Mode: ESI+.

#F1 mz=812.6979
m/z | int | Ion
794.6853 | 999 | C48H92NO7+ loss of H2O
812.6888 | 766 | C48H94NO8+ (precursor)
632.6323 | 443 | C42H82NO2+
264.2683 | 164 | C18H34N+
614.6213 | 116 | 
671.6303 | 97 | 
650.6432 | 64 | 
184.0728 | 62 | 
616.6423 | 15 | C42H82NO+
602.6207 | 15 | C41H80NO+
Level 3: C48H93NO8 | [M+H]+ | HexCer 18:1;O2/24:0 or isomer. Class: hexosylceramide. It comes off at 8.5 min.

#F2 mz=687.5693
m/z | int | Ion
687.5661 | 999 | C47H75O3+ (precursor)
369.3521 | 848 | C27H45+
319.2273 | 277 | C20H31O3+
301.2169 | 35 | C20H29O2+
392.2881 | 33 | 
391.2861 | 25 | 
161.1321 | 21 | 
243.2112 | 19 | 
147.1162 | 18 | 
318.2128 | 15 | 
Ion formula C47H75O3+; adduct and structure open. This ion alone may not settle the call. It comes off at 9.5 min.

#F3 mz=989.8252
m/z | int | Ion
989.8266 | 999 | C63H109N2O6+ (precursor)
904.7444 | 146 | C58H98NO6+ loss of C5H11N
929.7432 | 112 | C60H99NO6+•
59.0624 | 41 | 
931.7540 | 29 | C59H99N2O6+ loss of C4H10
931.7878 | 16 | C60H103N2O5+ loss of C3H6O
945.7413 | 8 | 
667.5273 | 5 | 
986.6652 | 5 | 
Ion formula C63H109N2O6+; adduct and structure open. This ion alone may not settle the call. It comes off at 10.4 min.

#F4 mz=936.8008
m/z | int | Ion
936.7991 | 999 | C60H106NO6+ (precursor)
591.5316 | 223 | C38H71O4+
918.8609 | 82 | 
649.5169 | 46 | C43H69O4+
854.7228 | 41 | C54H96NO6+ loss of C6H10
919.7690 | 39 | C60H103O6+ loss of NH3
637.5157 | 34 | C42H69O4+
589.5173 | 22 | C38H69O4+
311.2372 | 11 | C22H31O+
614.6229 | 11 | C42H80NO+
triacylglycerol; TG 57:7; C60H102O6; [M+NH4]+. It comes off at 10.4 min.

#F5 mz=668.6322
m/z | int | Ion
668.6299 | 999 | C45H82NO2+ (precursor)
371.3664 | 866 | C27H47+
651.6047 | 459 | C45H79O2+ loss of NH3
369.3513 | 239 | C27H45+
370.3560 | 233 | 
281.2474 | 132 | C18H33O2+
263.2384 | 115 | C18H31O+
245.2267 | 104 | C18H29+
219.2111 | 50 | C16H27+
149.1321 | 44 | C11H17+
Likely formula C45H78O2 ([M+NH4]+, ion C45H82NO2+). Likely class: Steroids and steroid derivatives. It comes off at 10.9 min.
Chance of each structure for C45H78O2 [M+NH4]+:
- 0.43 CCCCCC=CCC=CCCCCCCCC(=O)OC1CCC2(C)C(CCC3C2CCC2(C)C(C(C)CCCC(C)C)CCC32)C1
- 0.11 CCCCCC=CCC=CCCCCCCCC(=O)OCC(C)CCCC(C)C1CCC2C3CCC4CCCCC4(C)C3CCC12C
- 0.03 CCCCCC=CCC=CCCCCCCCC(=O)OC1CCCC2CCC3C4CCC(C(C)CCCC(C)C)C4(C)CCC3C21C
- 0.03 CCC=CCCC=CCCCCCCCCCC(=O)OC1CCC2C(CCC3C2CCC2C(C(C)CCC(CC)C(C)C)CCC23)C1
- 0.40 not listed

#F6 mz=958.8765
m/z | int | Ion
958.8773 | 999 | C61H116NO6+ (precursor)
659.5933 | 126 | C43H79O4+
661.6095 | 109 | C43H81O4+
601.5243 | 95 | 
629.5546 | 41 | C41H73O4+
900.8147 | 34 | C58H108O6+•
657.5817 | 32 | C43H77O4+
631.5556 | 27 | C40H73NO4+•
685.6023 | 24 | C44H79NO4+•
941.8416 | 16 | 
Ion formula C61H116NO6+; adduct and structure open. Likely class: Glycerolipids. It comes off at 11.2 min.

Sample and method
Source: Mus musculus
Material: plasma
Treatment: high-fat diet
Strain: C57BL/6
Time: 16 weeks of age
Study: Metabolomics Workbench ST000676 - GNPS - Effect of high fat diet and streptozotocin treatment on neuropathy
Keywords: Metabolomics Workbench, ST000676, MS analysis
